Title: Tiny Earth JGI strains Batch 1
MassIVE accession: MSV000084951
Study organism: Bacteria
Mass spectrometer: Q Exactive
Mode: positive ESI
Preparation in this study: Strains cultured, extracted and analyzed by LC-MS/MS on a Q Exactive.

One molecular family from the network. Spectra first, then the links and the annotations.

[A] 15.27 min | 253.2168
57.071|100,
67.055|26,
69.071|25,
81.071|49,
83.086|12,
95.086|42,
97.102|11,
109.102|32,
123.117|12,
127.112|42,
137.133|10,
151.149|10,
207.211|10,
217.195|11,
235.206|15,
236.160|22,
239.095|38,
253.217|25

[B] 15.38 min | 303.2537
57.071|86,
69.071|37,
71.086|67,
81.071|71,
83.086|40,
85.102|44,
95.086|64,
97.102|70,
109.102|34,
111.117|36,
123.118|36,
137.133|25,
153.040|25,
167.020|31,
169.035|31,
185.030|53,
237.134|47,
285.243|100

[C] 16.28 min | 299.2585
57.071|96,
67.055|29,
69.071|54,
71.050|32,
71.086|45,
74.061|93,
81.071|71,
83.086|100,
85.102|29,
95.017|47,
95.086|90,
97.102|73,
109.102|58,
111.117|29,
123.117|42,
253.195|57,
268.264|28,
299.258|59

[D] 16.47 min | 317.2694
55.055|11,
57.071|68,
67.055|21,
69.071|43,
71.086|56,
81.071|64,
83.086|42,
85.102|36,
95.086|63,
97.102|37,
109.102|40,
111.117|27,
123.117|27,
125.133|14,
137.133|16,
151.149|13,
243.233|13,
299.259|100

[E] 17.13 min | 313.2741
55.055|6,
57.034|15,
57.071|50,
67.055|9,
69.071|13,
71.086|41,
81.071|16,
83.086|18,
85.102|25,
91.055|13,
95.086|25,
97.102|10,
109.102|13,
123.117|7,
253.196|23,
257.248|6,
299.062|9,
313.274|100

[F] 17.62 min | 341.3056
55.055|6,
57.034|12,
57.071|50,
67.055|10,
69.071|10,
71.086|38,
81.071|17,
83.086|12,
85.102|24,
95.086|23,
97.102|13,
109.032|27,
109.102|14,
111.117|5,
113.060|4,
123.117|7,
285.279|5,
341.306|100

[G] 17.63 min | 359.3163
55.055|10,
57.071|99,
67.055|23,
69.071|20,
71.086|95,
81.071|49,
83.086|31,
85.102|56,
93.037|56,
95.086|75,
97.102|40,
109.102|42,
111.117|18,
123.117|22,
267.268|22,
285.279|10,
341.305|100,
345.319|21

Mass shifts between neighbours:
G vs D: delta m/z 42.047, +C3H6
D vs B: delta m/z 14.016, +CH2
D vs A: delta m/z 64.053, +C2H8O2
G vs F: delta m/z 18.011, +H2O
G vs E: delta m/z 46.042, +C2H6O
E vs C: delta m/z 14.016, +CH2

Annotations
D: Fragments: 299.259 C18H35O3+, 57.071 C4H9+. [M+H]+ of MG 15:0, C18H36O4. Estimated probability 0.92.
G: MG 18:0, C21H42O4, [M+H]+ (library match). The spectrum gives chain length, not branching or attachment site.
B: Ion C17H35O4+, likely [M+H]+ of C17H34O4; structure open. Estimated probability 1.00.
A: Assigned ions: 81.071 C6H9+, 57.071 C4H9+. Composition C16H29O2+; not identified further. Estimated probability 1.00.
F: Composition C21H41O3+; not identified further. Likely class: Glycerolipids. Possibly an in-source product of G.
E: Composition C19H37O3+; not identified further. Likely class: Glycerolipids. Estimated probability 1.00.
C: Composition C18H35O3+; not identified further.
